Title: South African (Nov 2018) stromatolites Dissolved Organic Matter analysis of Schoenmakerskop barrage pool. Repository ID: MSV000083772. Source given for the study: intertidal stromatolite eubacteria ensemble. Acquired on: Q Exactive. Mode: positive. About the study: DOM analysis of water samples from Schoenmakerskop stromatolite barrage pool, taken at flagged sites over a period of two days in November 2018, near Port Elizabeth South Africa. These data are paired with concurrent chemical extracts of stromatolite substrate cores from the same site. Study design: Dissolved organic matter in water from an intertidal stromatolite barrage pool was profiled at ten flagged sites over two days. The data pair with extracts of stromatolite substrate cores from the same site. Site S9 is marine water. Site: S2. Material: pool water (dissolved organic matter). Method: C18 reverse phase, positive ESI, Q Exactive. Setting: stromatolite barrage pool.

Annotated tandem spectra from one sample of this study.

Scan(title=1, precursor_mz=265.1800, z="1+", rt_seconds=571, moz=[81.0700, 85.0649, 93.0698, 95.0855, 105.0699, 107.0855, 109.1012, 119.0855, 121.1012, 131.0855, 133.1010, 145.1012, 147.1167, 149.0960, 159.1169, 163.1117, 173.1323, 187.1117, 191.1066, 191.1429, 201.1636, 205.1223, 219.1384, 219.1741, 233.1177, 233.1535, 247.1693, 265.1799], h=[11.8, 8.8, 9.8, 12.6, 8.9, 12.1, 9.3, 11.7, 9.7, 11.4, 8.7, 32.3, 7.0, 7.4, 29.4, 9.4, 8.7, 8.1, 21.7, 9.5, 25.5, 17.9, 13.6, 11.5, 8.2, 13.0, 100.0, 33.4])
Composition C16H25O3+; not identified further. Confidence 1.00.
Peaks: 81.0700: C6H9+ | 85.0649: C5H9O+ | 93.0698: C7H9+ | 95.0855: C7H11+ | 105.0699: C8H9+ | 107.0855: C8H11+ | 109.1012: C8H13+ | 119.0855: C9H11+ | 131.0855: C10H11+ | 133.1010: C10H13+ | 145.1012: C11H13+ | 147.1167: C11H15+ | 149.0960: C10H13O+ | 159.1169: C12H15+ | 163.1117: C11H15O+ | 173.1323: C13H17+ | 187.1117: C13H15O+ | 191.1066: C12H15O2+ | 191.1429: C13H19O+ | 201.1636: C15H21+ | 205.1223: C13H17O2+ | 219.1384: C14H19O2+ | 219.1741: C15H23O+ | 233.1535: C15H21O2+ | 247.1693: C16H23O2+ | 265.1799: C16H25O3+ (precursor)

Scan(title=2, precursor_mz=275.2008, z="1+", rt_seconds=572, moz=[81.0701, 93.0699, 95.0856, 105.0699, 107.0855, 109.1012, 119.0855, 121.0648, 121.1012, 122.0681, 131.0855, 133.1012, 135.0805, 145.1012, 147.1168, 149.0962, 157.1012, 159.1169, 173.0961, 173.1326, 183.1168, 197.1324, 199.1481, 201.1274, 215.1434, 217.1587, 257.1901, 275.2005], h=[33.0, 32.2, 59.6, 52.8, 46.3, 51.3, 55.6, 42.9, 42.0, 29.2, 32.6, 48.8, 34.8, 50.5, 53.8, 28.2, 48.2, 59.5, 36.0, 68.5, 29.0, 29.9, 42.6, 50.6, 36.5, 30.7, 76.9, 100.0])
Composition C18H27O2+; not identified further. Confidence 1.00.
Peaks: 81.0701: C6H9+ | 93.0699: C7H9+ | 95.0856: C7H11+ | 105.0699: C8H9+ | 107.0855: C8H11+ | 109.1012: C8H13+ | 119.0855: C9H11+ | 121.0648: C8H9O+ | 131.0855: C10H11+ | 133.1012: C10H13+ | 135.0805: C9H11O+ | 145.1012: C11H13+ | 147.1168: C11H15+ | 149.0962: C10H13O+ | 157.1012: C12H13+ | 159.1169: C12H15+ | 173.0961: C12H13O+ | 173.1326: C13H17+ | 197.1324: C15H17+ | 199.1481: C15H19+ | 201.1274: C14H17O+ | 215.1434: C15H19O+ | 217.1587: C15H21O+ | 257.1901: C18H25O+ | 275.2005: C18H27O2+ (precursor)

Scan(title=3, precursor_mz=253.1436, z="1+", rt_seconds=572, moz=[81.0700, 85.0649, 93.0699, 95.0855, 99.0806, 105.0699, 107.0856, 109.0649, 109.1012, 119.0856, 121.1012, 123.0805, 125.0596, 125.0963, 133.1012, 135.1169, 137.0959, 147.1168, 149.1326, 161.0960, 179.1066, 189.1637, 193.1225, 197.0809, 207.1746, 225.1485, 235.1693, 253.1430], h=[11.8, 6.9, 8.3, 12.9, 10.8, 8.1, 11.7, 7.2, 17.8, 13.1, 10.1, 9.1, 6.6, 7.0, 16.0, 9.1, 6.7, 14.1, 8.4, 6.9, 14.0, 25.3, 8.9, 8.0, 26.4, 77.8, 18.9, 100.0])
Composition C14H21O4+; not identified further. Confidence 0.93.
Peaks: 81.0700: C6H9+ | 85.0649: C5H9O+ | 93.0699: C7H9+ | 95.0855: C7H11+ | 99.0806: C6H11O+ | 105.0699: C8H9+ | 107.0856: C8H11+ | 109.0649: C7H9O+ | 109.1012: C8H13+ | 119.0856: C9H11+ | 123.0805: C8H11O+ | 125.0596: C7H9O2+ | 125.0963: C8H13O+ | 133.1012: C10H13+ | 135.1169: C10H15+ | 137.0959: C9H13O+ | 147.1168: C11H15+ | 149.1326: C11H17+ | 161.0960: C11H13O+ | 179.1066: C11H15O2+ | 193.1225: C12H17O2+ | 197.0809: C10H13O4+ | 225.1485: C13H21O3+ | 253.1430: C14H21O4+ (precursor)

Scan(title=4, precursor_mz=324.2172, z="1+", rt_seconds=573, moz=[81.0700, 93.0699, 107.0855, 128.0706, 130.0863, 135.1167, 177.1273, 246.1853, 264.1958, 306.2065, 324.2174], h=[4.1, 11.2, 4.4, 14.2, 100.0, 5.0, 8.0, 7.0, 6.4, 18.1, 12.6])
Composition C18H30NO4+; not identified further. Confidence 0.99.
Peaks: 81.0700: C6H9+ | 93.0699: C7H9+ | 107.0855: C8H11+ | 128.0706: C6H10NO2+ | 130.0863: C6H12NO2+ | 135.1167: C10H15+ | 177.1273: C12H17O+ | 246.1853: C16H24NO+ | 264.1958: C16H26NO2+ | 306.2065: C18H28NO3+ | 324.2174: C18H30NO4+ (precursor)

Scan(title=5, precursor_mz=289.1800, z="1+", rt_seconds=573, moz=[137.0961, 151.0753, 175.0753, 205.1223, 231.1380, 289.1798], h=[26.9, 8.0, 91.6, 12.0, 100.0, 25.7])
Composition C18H25O3+; not identified further. Confidence 1.00.
Peaks: 137.0961: C9H13O+ | 151.0753: C9H11O2+ | 175.0753: C11H11O2+ | 205.1223: C13H17O2+ | 231.1380: C15H19O2+ | 289.1798: C18H25O3+ (precursor)

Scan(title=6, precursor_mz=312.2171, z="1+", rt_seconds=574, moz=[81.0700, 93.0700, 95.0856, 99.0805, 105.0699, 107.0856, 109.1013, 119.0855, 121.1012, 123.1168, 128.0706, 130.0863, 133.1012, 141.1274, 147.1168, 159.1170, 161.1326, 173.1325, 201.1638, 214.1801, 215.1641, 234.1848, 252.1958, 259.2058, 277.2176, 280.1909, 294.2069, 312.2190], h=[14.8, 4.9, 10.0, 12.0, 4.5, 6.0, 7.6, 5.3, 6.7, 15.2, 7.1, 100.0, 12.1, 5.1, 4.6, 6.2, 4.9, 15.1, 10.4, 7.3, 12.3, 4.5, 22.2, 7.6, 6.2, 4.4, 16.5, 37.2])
Composition C17H30NO4+; not identified further. Confidence 0.99.
Peaks: 81.0700: C6H9+ | 93.0700: C7H9+ | 95.0856: C7H11+ | 99.0805: C6H11O+ | 105.0699: C8H9+ | 107.0856: C8H11+ | 109.1013: C8H13+ | 119.0855: C9H11+ | 123.1168: C9H15+ | 128.0706: C6H10NO2+ | 130.0863: C6H12NO2+ | 133.1012: C10H13+ | 141.1274: C9H17O+ | 147.1168: C11H15+ | 159.1170: C12H15+ | 161.1326: C12H17+ | 201.1638: C15H21+ | 214.1801: C12H24NO2+ | 215.1641: C12H23O3+ | 234.1848: C15H24NO+ | 252.1958: C15H26NO2+ | 280.1909: C16H26NO3+ | 294.2069: C17H28NO3+ | 312.2190: C17H30NO4+ (precursor)

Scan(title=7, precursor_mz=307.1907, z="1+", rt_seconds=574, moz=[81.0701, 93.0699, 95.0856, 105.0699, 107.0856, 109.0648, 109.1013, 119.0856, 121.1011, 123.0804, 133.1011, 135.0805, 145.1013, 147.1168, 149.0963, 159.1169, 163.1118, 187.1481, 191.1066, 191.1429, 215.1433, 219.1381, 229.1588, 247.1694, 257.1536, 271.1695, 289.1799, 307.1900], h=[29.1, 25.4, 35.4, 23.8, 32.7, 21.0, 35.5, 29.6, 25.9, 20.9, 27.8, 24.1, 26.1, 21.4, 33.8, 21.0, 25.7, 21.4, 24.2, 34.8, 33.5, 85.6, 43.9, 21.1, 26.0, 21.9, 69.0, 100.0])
Composition C18H27O4+; not identified further. Confidence 1.00.
Peaks: 81.0701: C6H9+ | 93.0699: C7H9+ | 95.0856: C7H11+ | 105.0699: C8H9+ | 107.0856: C8H11+ | 109.0648: C7H9O+ | 109.1013: C8H13+ | 119.0856: C9H11+ | 123.0804: C8H11O+ | 133.1011: C10H13+ | 135.0805: C9H11O+ | 145.1013: C11H13+ | 147.1168: C11H15+ | 149.0963: C10H13O+ | 159.1169: C12H15+ | 163.1118: C11H15O+ | 187.1481: C14H19+ | 191.1066: C12H15O2+ | 191.1429: C13H19O+ | 215.1433: C15H19O+ | 219.1381: C14H19O2+ | 229.1588: C16H21O+ | 247.1694: C16H23O2+ | 257.1536: C17H21O2+ | 271.1695: C18H23O2+ | 289.1799: C18H25O3+ | 307.1900: C18H27O4+ (precursor)

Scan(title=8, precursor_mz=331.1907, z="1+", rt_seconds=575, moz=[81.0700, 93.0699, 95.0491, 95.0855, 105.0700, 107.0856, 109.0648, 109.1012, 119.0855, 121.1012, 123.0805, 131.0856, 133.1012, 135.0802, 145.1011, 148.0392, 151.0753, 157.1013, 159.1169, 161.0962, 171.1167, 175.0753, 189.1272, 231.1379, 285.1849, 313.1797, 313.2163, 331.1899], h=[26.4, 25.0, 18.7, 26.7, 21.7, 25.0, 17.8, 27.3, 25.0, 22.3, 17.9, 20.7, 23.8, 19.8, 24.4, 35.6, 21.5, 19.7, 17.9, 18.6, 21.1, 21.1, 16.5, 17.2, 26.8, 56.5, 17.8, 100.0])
Composition C20H27O4+; not identified further. Confidence 0.99.
Peaks: 81.0700: C6H9+ | 93.0699: C7H9+ | 95.0491: C6H7O+ | 95.0855: C7H11+ | 105.0700: C8H9+ | 107.0856: C8H11+ | 109.0648: C7H9O+ | 109.1012: C8H13+ | 119.0855: C9H11+ | 123.0805: C8H11O+ | 131.0856: C10H11+ | 133.1012: C10H13+ | 135.0802: C9H11O+ | 145.1011: C11H13+ | 151.0753: C9H11O2+ | 157.1013: C12H13+ | 159.1169: C12H15+ | 161.0962: C11H13O+ | 171.1167: C13H15+ | 175.0753: C11H11O2+ | 189.1272: C13H17O+ | 231.1379: C15H19O2+ | 285.1849: C19H25O2+ | 313.1797: C20H25O3+ | 331.1899: C20H27O4+ (precursor)

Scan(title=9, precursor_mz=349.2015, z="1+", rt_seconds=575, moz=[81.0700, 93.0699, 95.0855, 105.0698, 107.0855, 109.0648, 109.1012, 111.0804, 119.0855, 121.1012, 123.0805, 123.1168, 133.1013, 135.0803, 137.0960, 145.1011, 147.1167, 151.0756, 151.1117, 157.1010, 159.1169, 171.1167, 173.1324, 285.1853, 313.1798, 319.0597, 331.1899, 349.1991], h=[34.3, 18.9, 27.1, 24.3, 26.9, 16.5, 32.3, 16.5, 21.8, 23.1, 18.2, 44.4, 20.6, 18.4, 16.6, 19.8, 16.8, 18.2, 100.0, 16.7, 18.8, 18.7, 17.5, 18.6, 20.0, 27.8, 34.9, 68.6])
Composition C20H29O5+; not identified further. Confidence 1.00.
Peaks: 81.0700: C6H9+ | 93.0699: C7H9+ | 95.0855: C7H11+ | 105.0698: C8H9+ | 107.0855: C8H11+ | 109.0648: C7H9O+ | 109.1012: C8H13+ | 111.0804: C7H11O+ | 119.0855: C9H11+ | 123.0805: C8H11O+ | 123.1168: C9H15+ | 133.1013: C10H13+ | 135.0803: C9H11O+ | 137.0960: C9H13O+ | 145.1011: C11H13+ | 147.1167: C11H15+ | 151.0756: C9H11O2+ | 151.1117: C10H15O+ | 157.1010: C12H13+ | 159.1169: C12H15+ | 171.1167: C13H15+ | 173.1324: C13H17+ | 285.1853: C19H25O2+ | 313.1798: C20H25O3+ | 331.1899: C20H27O4+ | 349.1991: C20H29O5+ (precursor)

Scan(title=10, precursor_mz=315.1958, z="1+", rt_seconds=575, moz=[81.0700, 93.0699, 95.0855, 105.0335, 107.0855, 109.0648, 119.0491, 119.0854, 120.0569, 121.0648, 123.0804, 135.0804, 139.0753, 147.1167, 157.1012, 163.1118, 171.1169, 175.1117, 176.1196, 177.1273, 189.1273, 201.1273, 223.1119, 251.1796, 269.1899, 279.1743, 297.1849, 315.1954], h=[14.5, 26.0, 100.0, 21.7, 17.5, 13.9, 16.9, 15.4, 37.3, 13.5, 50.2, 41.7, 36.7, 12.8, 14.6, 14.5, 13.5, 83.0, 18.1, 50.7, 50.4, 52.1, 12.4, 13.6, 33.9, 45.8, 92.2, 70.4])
Composition C20H27O3+; not identified further. Confidence 1.00.
Peaks: 81.0700: C6H9+ | 93.0699: C7H9+ | 95.0855: C7H11+ | 105.0335: C7H5O+ | 107.0855: C8H11+ | 109.0648: C7H9O+ | 119.0491: C8H7O+ | 119.0854: C9H11+ | 120.0569: C8H8O+• | 121.0648: C8H9O+ | 123.0804: C8H11O+ | 135.0804: C9H11O+ | 139.0753: C8H11O2+ | 147.1167: C11H15+ | 157.1012: C12H13+ | 163.1118: C11H15O+ | 171.1169: C13H15+ | 175.1117: C12H15O+ | 176.1196: C12H16O+• | 177.1273: C12H17O+ | 189.1273: C13H17O+ | 201.1273: C14H17O+ | 251.1796: C19H23+ | 269.1899: C19H25O+ | 279.1743: C20H23O+ | 297.1849: C20H25O2+ | 315.1954: C20H27O3+ (precursor)

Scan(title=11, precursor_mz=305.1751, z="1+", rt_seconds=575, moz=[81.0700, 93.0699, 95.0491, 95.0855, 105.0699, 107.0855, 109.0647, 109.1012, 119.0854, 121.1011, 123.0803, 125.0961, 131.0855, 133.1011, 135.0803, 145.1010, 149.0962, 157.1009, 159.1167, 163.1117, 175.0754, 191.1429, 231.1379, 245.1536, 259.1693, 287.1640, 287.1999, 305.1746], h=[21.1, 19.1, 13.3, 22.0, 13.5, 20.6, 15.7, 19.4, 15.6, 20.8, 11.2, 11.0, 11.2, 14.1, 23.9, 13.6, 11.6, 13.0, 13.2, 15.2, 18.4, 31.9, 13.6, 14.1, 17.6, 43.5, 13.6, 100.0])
Composition C18H25O4+; not identified further. Confidence 0.98.
Peaks: 81.0700: C6H9+ | 93.0699: C7H9+ | 95.0491: C6H7O+ | 95.0855: C7H11+ | 105.0699: C8H9+ | 107.0855: C8H11+ | 109.0647: C7H9O+ | 109.1012: C8H13+ | 119.0854: C9H11+ | 123.0803: C8H11O+ | 125.0961: C8H13O+ | 131.0855: C10H11+ | 133.1011: C10H13+ | 135.0803: C9H11O+ | 145.1010: C11H13+ | 149.0962: C10H13O+ | 157.1009: C12H13+ | 159.1167: C12H15+ | 163.1117: C11H15O+ | 175.0754: C11H11O2+ | 191.1429: C13H19O+ | 231.1379: C15H19O2+ | 245.1536: C16H21O2+ | 259.1693: C17H23O2+ | 287.1640: C18H23O3+ | 305.1746: C18H25O4+ (precursor)

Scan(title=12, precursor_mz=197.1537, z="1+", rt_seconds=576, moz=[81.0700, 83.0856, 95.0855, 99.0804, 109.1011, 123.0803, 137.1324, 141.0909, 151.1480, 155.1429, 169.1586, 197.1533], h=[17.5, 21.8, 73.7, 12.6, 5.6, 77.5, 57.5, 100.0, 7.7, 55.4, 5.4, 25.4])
Composition C12H21O2+; not identified further. Confidence 1.00.
Peaks: 81.0700: C6H9+ | 83.0856: C6H11+ | 95.0855: C7H11+ | 99.0804: C6H11O+ | 109.1011: C8H13+ | 123.0803: C8H11O+ | 137.1324: C10H17+ | 141.0909: C8H13O2+ | 151.1480: C11H19+ | 155.1429: C10H19O+ | 169.1586: C11H21O+ | 197.1533: C12H21O2+ (precursor)

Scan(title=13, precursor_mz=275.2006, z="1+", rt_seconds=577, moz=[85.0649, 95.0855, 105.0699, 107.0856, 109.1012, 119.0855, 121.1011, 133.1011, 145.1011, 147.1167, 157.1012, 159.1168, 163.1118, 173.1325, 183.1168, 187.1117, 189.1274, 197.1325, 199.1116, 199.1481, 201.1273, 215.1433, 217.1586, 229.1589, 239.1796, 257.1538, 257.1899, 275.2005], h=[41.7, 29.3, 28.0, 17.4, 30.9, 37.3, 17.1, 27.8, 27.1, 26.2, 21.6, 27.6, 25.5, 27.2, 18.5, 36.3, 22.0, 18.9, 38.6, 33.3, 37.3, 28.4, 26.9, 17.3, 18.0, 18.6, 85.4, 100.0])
Composition C18H27O2+; not identified further. Confidence 1.00.
Peaks: 85.0649: C5H9O+ | 95.0855: C7H11+ | 105.0699: C8H9+ | 107.0856: C8H11+ | 109.1012: C8H13+ | 119.0855: C9H11+ | 133.1011: C10H13+ | 145.1011: C11H13+ | 147.1167: C11H15+ | 157.1012: C12H13+ | 159.1168: C12H15+ | 163.1118: C11H15O+ | 173.1325: C13H17+ | 187.1117: C13H15O+ | 189.1274: C13H17O+ | 197.1325: C15H17+ | 199.1481: C15H19+ | 201.1273: C14H17O+ | 215.1433: C15H19O+ | 217.1586: C15H21O+ | 229.1589: C16H21O+ | 239.1796: C18H23+ | 257.1899: C18H25O+ | 275.2005: C18H27O2+ (precursor)

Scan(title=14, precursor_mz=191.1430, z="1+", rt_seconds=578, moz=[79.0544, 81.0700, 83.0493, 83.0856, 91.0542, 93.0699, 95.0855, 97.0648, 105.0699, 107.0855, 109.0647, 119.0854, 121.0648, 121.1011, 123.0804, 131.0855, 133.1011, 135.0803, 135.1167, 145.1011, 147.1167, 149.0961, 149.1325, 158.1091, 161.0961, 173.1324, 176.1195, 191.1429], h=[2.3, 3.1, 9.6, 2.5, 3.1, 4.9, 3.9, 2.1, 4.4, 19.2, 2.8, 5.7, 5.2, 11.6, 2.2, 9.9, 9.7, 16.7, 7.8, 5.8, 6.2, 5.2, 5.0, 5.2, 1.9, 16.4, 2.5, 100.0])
Composition C13H19O+; not identified further. Confidence 1.00.
Peaks: 79.0544: C6H7+ | 81.0700: C6H9+ | 83.0493: C5H7O+ | 83.0856: C6H11+ | 91.0542: C7H7+ | 93.0699: C7H9+ | 95.0855: C7H11+ | 97.0648: C6H9O+ | 105.0699: C8H9+ | 107.0855: C8H11+ | 109.0647: C7H9O+ | 119.0854: C9H11+ | 121.0648: C8H9O+ | 123.0804: C8H11O+ | 131.0855: C10H11+ | 133.1011: C10H13+ | 135.0803: C9H11O+ | 135.1167: C10H15+ | 145.1011: C11H13+ | 147.1167: C11H15+ | 149.0961: C10H13O+ | 149.1325: C11H17+ | 158.1091: C12H14+• | 161.0961: C11H13O+ | 173.1324: C13H17+ | 176.1195: C12H16O+• | 191.1429: C13H19O+ (precursor)

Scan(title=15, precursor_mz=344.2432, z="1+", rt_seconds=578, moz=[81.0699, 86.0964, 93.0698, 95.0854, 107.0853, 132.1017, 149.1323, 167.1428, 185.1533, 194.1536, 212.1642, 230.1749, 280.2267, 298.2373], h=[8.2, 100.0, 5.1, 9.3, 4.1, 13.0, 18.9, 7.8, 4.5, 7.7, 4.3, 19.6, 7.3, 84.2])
Ion C18H34NO5+, likely [M+H]+ of C18H33NO5; structure open. Likely class: Carboxylic acids and derivatives. Confidence 0.96.
Peaks: 81.0699: C6H9+ | 86.0964: C5H12N+ | 93.0698: C7H9+ | 95.0854: C7H11+ | 107.0853: C8H11+ | 132.1017: C6H14NO2+ | 149.1323: C11H17+ | 167.1428: C11H19O+ | 185.1533: C11H21O2+ | 194.1536: C12H20NO+ | 212.1642: C12H22NO2+ | 230.1749: C12H24NO3+ | 280.2267: C17H30NO2+ | 298.2373: C17H32NO3+

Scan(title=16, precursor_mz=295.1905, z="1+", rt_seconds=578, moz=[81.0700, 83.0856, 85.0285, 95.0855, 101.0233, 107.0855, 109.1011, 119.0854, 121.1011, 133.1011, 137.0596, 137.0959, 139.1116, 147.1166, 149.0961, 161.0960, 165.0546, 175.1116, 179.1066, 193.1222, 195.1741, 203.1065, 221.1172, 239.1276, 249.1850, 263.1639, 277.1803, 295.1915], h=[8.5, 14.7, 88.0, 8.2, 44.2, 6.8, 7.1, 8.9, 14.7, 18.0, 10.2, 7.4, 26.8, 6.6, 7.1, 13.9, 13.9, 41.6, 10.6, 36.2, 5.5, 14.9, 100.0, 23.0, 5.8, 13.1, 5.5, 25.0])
Ion C17H27O4+, likely [M+H]+ of C17H26O4; structure open. Confidence 0.85.
Peaks: 81.0700: C6H9+ | 83.0856: C6H11+ | 85.0285: C4H5O2+ | 95.0855: C7H11+ | 101.0233: C4H5O3+ | 107.0855: C8H11+ | 109.1011: C8H13+ | 119.0854: C9H11+ | 133.1011: C10H13+ | 137.0596: C8H9O2+ | 137.0959: C9H13O+ | 139.1116: C9H15O+ | 147.1166: C11H15+ | 149.0961: C10H13O+ | 161.0960: C11H13O+ | 165.0546: C9H9O3+ | 175.1116: C12H15O+ | 179.1066: C11H15O2+ | 193.1222: C12H17O2+ | 195.1741: C13H23O+ | 221.1172: C13H17O3+ | 239.1276: C13H19O4+ | 249.1850: C16H25O2+ | 263.1639: C16H23O3+ | 277.1803: C17H25O3+ | 295.1915: C17H27O4+ (precursor)

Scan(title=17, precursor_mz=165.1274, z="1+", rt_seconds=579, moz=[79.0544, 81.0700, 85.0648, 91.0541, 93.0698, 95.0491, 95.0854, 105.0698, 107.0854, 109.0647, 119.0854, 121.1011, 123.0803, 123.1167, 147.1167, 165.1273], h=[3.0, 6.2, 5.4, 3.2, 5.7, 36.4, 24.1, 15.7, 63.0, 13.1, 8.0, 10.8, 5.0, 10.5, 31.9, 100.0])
Composition C11H17O+; not identified further. Confidence 1.00.
Peaks: 79.0544: C6H7+ | 81.0700: C6H9+ | 85.0648: C5H9O+ | 91.0541: C7H7+ | 93.0698: C7H9+ | 95.0491: C6H7O+ | 95.0854: C7H11+ | 105.0698: C8H9+ | 107.0854: C8H11+ | 109.0647: C7H9O+ | 119.0854: C9H11+ | 123.0803: C8H11O+ | 123.1167: C9H15+ | 147.1167: C11H15+ | 165.1273: C11H17O+ (precursor)

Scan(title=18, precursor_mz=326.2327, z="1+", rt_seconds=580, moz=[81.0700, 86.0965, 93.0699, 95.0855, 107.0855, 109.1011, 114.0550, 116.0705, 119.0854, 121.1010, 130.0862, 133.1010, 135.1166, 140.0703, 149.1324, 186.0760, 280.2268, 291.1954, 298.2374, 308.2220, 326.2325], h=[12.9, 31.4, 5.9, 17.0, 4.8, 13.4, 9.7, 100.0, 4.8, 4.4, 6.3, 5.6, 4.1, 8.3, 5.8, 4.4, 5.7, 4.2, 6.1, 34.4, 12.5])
Composition C18H32NO4+; not identified further. Likely class: Carboxylic acids and derivatives. Confidence 1.00.
Peaks: 81.0700: C6H9+ | 86.0965: C5H12N+ | 93.0699: C7H9+ | 95.0855: C7H11+ | 107.0855: C8H11+ | 109.1011: C8H13+ | 114.0550: C5H8NO2+ | 116.0705: C5H10NO2+ | 119.0854: C9H11+ | 130.0862: C6H12NO2+ | 133.1010: C10H13+ | 135.1166: C10H15+ | 140.0703: C7H10NO2+ | 149.1324: C11H17+ | 186.0760: C8H12NO4+ | 280.2268: C17H30NO2+ | 291.1954: C18H27O3+ | 298.2374: C17H32NO3+ | 308.2220: C18H30NO3+ | 326.2325: C18H32NO4+ (precursor)

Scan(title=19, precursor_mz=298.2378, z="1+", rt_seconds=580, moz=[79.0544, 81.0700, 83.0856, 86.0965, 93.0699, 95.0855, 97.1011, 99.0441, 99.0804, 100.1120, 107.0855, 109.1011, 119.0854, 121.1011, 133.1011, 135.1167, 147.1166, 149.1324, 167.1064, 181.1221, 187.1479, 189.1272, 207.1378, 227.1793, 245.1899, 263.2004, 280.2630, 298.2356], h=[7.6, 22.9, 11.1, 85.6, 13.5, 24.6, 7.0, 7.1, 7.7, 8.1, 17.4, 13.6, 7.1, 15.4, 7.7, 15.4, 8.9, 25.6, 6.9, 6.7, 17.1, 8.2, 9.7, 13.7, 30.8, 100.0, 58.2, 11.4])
Composition C17H32NO3+; not identified further. Confidence 1.00.
Peaks: 79.0544: C6H7+ | 81.0700: C6H9+ | 83.0856: C6H11+ | 93.0699: C7H9+ | 95.0855: C7H11+ | 97.1011: C7H13+ | 99.0441: C5H7O2+ | 99.0804: C6H11O+ | 107.0855: C8H11+ | 109.1011: C8H13+ | 119.0854: C9H11+ | 133.1011: C10H13+ | 135.1167: C10H15+ | 147.1166: C11H15+ | 149.1324: C11H17+ | 167.1064: C10H15O2+ | 181.1221: C11H17O2+ | 187.1479: C14H19+ | 227.1793: C17H23+ | 245.1899: C17H25O+ | 263.2004: C17H27O2+ | 298.2356: C17H32NO3+ (precursor)

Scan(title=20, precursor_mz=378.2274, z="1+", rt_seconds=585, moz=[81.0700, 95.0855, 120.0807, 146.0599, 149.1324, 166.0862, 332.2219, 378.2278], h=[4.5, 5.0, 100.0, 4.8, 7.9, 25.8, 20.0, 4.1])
Ion C21H32NO5+, likely [M+H]+ of C21H31NO5; structure open. Likely class: Carboxylic acids and derivatives. Confidence 0.97.
Peaks: 81.0700: C6H9+ | 95.0855: C7H11+ | 120.0807: C8H10N+ | 146.0599: C9H8NO+ | 149.1324: C11H17+ | 166.0862: C9H12NO2+ | 332.2219: C20H30NO3+ | 378.2278: C21H32NO5+ (precursor)
